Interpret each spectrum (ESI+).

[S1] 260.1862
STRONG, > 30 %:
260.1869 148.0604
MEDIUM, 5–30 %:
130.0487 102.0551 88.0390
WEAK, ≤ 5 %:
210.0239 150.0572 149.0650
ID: Composition C13H26NO4+; not identified further. Class: Carboxylic acids and derivatives. RT 161 s.
Fragment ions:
  260.1869 C13H26NO4+ (precursor)
  148.0604 C5H10NO4+
  130.0487 C5H8NO3+
  102.0551 C4H8NO2+
  88.0390 C3H6NO2+

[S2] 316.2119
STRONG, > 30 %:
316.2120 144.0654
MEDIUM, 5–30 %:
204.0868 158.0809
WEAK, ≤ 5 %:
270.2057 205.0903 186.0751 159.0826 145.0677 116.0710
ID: C16H30NO5+; most likely C16H29NO5 as [M+H]+. No structure assigned. Class: Carboxylic acids and derivatives. RT 163 s.
Fragment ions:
  316.2120 C16H30NO5+ (precursor)
  270.2057 C15H28NO3+
  204.0868 C8H14NO5+
  158.0809 C7H12NO3+
  144.0654 C6H10NO3+
  116.0710 C5H10NO2+

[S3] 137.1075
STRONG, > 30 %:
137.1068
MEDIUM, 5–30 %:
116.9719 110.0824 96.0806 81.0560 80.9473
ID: Composition C8H13N2+; not identified further. RT 838 s.
Fragment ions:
  137.1068 C8H13N2+ (precursor)
  96.0806 C6H10N+

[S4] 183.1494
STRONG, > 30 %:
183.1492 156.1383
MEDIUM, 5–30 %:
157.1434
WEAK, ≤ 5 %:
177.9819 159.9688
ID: C10H19N2O+; most likely C10H18N2O as [M+H]+. No structure assigned. RT 154 s.
Fragment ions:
  183.1492 C10H19N2O+ (precursor)
  156.1383 C9H18NO+

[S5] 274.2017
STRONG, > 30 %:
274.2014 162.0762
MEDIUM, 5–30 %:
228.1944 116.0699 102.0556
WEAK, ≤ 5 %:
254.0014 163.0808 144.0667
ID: C14H28NO4+; most likely C14H27NO4 as [M+H]+. No structure assigned. Class: Carboxylic acids and derivatives. RT 164 s.
Fragment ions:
  274.2014 C14H28NO4+ (precursor)
  228.1944 C13H26NO2+
  162.0762 C6H12NO4+
  116.0699 C5H10NO2+
  102.0556 C4H8NO2+

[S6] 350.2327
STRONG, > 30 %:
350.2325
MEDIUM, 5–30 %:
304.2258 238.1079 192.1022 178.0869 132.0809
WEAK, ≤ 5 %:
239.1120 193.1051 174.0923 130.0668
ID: C20H32NO4+; most likely C20H31NO4 as [M+H]+. No structure assigned. Class: Carboxylic acids and derivatives. RT 186 s.
Fragment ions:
  350.2325 C20H32NO4+ (precursor)
  304.2258 C19H30NO2+
  238.1079 C12H16NO4+
  192.1022 C11H14NO2+
  178.0869 C10H12NO2+
  132.0809 C9H10N+
Possible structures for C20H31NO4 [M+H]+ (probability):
  CCCCC(CC)COC(=O)CCNC(Cc1ccccc1)C(=O)O (in silico) 0.16
  other 0.84

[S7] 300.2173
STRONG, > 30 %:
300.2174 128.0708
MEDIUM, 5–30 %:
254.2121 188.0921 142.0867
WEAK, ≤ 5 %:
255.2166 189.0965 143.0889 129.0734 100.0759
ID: C16H30NO4+; most likely C16H29NO4 as [M+H]+. No structure assigned. Class: Carboxylic acids and derivatives. RT 168 s.
Fragment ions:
  300.2174 C16H30NO4+ (precursor)
  254.2121 C15H28NO2+
  188.0921 C8H14NO4+
  142.0867 C7H12NO2+
  128.0708 C6H10NO2+
Possible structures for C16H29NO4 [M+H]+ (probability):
  4-(2-ethylhexoxy)-4-oxo-2-pyrrolidin-1-ylbutanoic acid, CCCCC(CC)COC(=O)CC(C(=O)O)N1CCCC1 0.22
  CCCCC(CC)COC(=O)CCN1CCCC1C(=O)O (in silico) 0.08
  other 0.70

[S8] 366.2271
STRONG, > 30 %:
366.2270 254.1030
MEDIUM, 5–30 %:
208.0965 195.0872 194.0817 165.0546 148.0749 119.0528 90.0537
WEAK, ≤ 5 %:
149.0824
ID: C20H32NO5+; most likely C20H31NO5 as [M+H]+. No structure assigned. Class: Carboxylic acids and derivatives. RT 172 s.
Fragment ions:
  366.2270 C20H32NO5+ (precursor)
  254.1030 C12H16NO5+
  208.0965 C11H14NO3+
  194.0817 C10H12NO3+
  165.0546 C9H9O3+
  149.0824 C9H11NO+•
  148.0749 C9H10NO+
  90.0537 C3H8NO2+

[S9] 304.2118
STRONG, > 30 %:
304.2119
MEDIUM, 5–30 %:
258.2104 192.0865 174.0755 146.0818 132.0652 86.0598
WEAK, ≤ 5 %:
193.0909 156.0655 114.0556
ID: C15H30NO5+; most likely C15H29NO5 as [M+H]+. No structure assigned. Class: Carboxylic acids and derivatives. RT 163 s.
Fragment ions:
  304.2119 C15H30NO5+ (precursor)
  192.0865 C7H14NO5+
  174.0755 C7H12NO4+
  156.0655 C7H10NO3+
  146.0818 C6H12NO3+
  132.0652 C5H10NO3+
  114.0556 C5H8NO2+
  86.0598 C4H8NO+

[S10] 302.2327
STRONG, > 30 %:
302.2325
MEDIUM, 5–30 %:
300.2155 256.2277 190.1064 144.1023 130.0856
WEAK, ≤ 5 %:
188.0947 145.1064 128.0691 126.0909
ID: Composition C16H32NO4+; not identified further. Class: Carboxylic acids and derivatives. RT 171 s.
Fragment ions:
  302.2325 C16H32NO4+ (precursor)
  256.2277 C15H30NO2+
  190.1064 C8H16NO4+
  144.1023 C7H14NO2+
  130.0856 C6H12NO2+
  128.0691 C6H10NO2+
  126.0909 C7H12NO+

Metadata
Sample origin: Mus musculus
MS platform: maXis
Health: autism spectrum disorder model
Project: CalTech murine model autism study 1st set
